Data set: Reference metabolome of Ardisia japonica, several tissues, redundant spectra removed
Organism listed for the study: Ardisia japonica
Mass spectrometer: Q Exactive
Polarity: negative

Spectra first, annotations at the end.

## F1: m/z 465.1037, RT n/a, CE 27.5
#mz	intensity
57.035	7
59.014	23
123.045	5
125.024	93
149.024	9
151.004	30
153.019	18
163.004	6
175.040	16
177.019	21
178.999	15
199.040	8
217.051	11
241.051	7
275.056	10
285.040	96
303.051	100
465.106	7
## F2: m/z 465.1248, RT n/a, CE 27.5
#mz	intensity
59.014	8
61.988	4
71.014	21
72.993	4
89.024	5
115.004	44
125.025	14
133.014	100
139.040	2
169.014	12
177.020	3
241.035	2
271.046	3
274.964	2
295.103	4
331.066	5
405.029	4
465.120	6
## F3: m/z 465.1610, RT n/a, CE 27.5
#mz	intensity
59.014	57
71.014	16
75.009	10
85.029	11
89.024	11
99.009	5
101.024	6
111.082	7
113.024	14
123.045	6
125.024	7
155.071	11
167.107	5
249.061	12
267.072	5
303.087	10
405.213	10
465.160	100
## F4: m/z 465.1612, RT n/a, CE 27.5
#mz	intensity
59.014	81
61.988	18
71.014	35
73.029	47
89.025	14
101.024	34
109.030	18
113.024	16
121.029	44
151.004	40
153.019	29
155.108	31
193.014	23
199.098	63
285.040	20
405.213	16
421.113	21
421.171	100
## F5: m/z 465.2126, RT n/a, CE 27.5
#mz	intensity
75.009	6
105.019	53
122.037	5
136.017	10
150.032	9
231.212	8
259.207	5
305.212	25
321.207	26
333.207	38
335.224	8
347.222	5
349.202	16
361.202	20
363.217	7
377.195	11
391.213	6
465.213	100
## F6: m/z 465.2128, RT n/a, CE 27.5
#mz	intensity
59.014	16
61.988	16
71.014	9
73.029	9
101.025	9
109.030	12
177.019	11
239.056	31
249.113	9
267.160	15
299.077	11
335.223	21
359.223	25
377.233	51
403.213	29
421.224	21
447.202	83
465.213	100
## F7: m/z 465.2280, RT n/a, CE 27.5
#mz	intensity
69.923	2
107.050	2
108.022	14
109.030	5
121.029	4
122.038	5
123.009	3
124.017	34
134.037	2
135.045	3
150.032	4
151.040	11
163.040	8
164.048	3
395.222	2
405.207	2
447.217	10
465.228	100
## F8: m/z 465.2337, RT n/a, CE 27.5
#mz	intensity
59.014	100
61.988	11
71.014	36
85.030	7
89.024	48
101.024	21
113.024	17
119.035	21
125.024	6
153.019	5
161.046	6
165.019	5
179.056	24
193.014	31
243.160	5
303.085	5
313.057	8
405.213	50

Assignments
F1 (465.1037): C21H22O12, seen as [M-H]-. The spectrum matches Taxifolin 7-glucoside, O=C1c2c(O)cc(OC3OC(CO)C(O)C(O)C3O)cc2OC(c2ccc(O)c(O)c2)C1O (MSI level 2). Regioisomers cannot be ruled out by MS2. (Phenylpropanoids and polyketides / Flavonoids).
Annotated peaks: m/z 57.035 C3H5O-; m/z 123.045 C7H7O2-; m/z 125.024 C6H5O3-; m/z 149.024 C8H5O3-; m/z 153.019 C7H5O4-; m/z 175.040 C10H7O3-; m/z 177.019 C9H5O4-; m/z 199.040 C12H7O3-; m/z 217.051 C12H9O4-; m/z 241.051 C14H9O4-; m/z 275.056 C14H11O6- (loss of C7H10O6); m/z 285.040 C15H9O6- (loss of C6H12O6); m/z 303.051 C15H11O7- (loss of C6H10O5); m/z 465.106 precursor
F2 (465.1248): Best ion formula, uncertain: C18H25O14-.
Annotated peaks: m/z 59.014 C2H3O2-; m/z 71.014 C3H3O2-; m/z 89.024 C3H5O3-; m/z 115.004 C4H3O4-; m/z 125.025 C6H5O3-; m/z 133.014 C4H5O5-; m/z 169.014 C7H5O5-; m/z 295.103 C11H19O9- (loss of C7H6O5); m/z 331.066 C13H15O10- (loss of C5H10O4); m/z 465.120 precursor
F3 (465.1610): Composition C19H29O13-; not identified further.
Annotated peaks: m/z 59.014 C2H3O2-; m/z 71.014 C3H3O2-; m/z 75.009 C2H3O3-; m/z 85.029 C4H5O2-; m/z 89.024 C3H5O3-; m/z 99.009 C4H3O3-; m/z 101.024 C4H5O3-; m/z 111.082 C7H11O-; m/z 113.024 C5H5O3-; m/z 123.045 C7H7O2-; m/z 125.024 C6H5O3-; m/z 155.071 C8H11O3-; m/z 167.107 C10H15O2-; m/z 249.061 C9H13O8-; m/z 267.072 C9H15O9- (loss of C10H14O4); m/z 303.087 C16H15O6- (loss of C3H14O7); m/z 465.160 precursor
F4 (465.1612): Best ion formula, uncertain: C19H29O13-.
Annotated peaks: m/z 59.014 C2H3O2-; m/z 71.014 C3H3O2-; m/z 73.029 C3H5O2-; m/z 89.025 C3H5O3-; m/z 101.024 C4H5O3-; m/z 109.030 C6H5O2-; m/z 113.024 C5H5O3-; m/z 121.029 C7H5O2-; m/z 153.019 C7H5O4-; m/z 155.108 C9H15O2-; m/z 193.014 C9H5O5-; m/z 199.098 C10H15O4-; m/z 421.171 C18H29O11- (loss of CO2)
F5 (465.2126): Best ion formula, uncertain: C24H33O9-.
Annotated peaks: m/z 75.009 C2H3O3-; m/z 105.019 C3H5O4-; m/z 136.017 C7H4O3-•; m/z 150.032 C8H6O3-•; m/z 231.212 C17H27-; m/z 259.207 C18H27O-; m/z 305.212 C19H29O3- (loss of C5H4O6); m/z 321.207 C19H29O4- (loss of C5H4O5); m/z 333.207 C20H29O4- (loss of C4H4O5); m/z 335.224 C20H31O4- (loss of C4H2O5); m/z 349.202 C20H29O5- (loss of C4H4O4); m/z 361.202 C21H29O5- (loss of C3H4O4); m/z 363.217 C21H31O5- (loss of C3H2O4); m/z 391.213 C22H31O6- (loss of C2H2O3); m/z 465.213 precursor
F6 (465.2128): Composition C24H33O9-; not identified further.
Annotated peaks: m/z 59.014 C2H3O2-; m/z 71.014 C3H3O2-; m/z 73.029 C3H5O2-; m/z 101.025 C4H5O3-; m/z 109.030 C6H5O2-; m/z 177.019 C9H5O4-; m/z 239.056 C11H11O6-; m/z 249.113 C14H17O4-; m/z 267.160 C15H23O4- (loss of C9H10O5); m/z 299.077 C13H15O8- (loss of C11H18O); m/z 335.223 C20H31O4- (loss of C4H2O5); m/z 359.223 C22H31O4- (loss of C2H2O5); m/z 377.233 C22H33O5- (loss of C2O4); m/z 403.213 C23H31O6- (loss of CH2O3); m/z 421.224 C23H33O7- (loss of CO2); m/z 447.202 C24H31O8- (loss of H2O); m/z 465.213 precursor
F7 (465.2280): Composition C28H33O6-; not identified further.
Annotated peaks: m/z 107.050 C7H7O-; m/z 108.022 C6H4O2-•; m/z 109.030 C6H5O2-; m/z 121.029 C7H5O2-; m/z 122.038 C7H6O2-•; m/z 124.017 C6H4O3-•; m/z 135.045 C8H7O2-; m/z 150.032 C8H6O3-•; m/z 151.040 C8H7O3-; m/z 163.040 C9H7O3-; m/z 395.222 C25H31O4- (loss of C3H2O2); m/z 405.207 C26H29O4- (loss of C2H4O2); m/z 447.217 C28H31O5- (loss of H2O); m/z 465.228 precursor
F8 (465.2337): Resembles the [M+HCOO]- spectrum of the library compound (CC(O)C=CC1(O)C(C)C(OC2OC(CO)C(O)C(O)C2O)C(O)CC1(C)C, m/z 451.2185); the precursor differs by +CH2. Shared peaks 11, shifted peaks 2. Ion C21H37O11-, neutral C20H36O9. Likely change: one more CH2 (methylated form or homolog). The formula is firmer than the structure.
Annotated peaks: m/z 59.014 C2H3O2-; m/z 71.014 C3H3O2-; m/z 85.030 C4H5O2-; m/z 89.024 C3H5O3-; m/z 101.024 C4H5O3-; m/z 113.024 C5H5O3-; m/z 119.035 C4H7O4-; m/z 125.024 C6H5O3-; m/z 161.046 C6H9O5-; m/z 179.056 C6H11O6-; m/z 405.213 C19H33O9- (loss of C2H4O2)
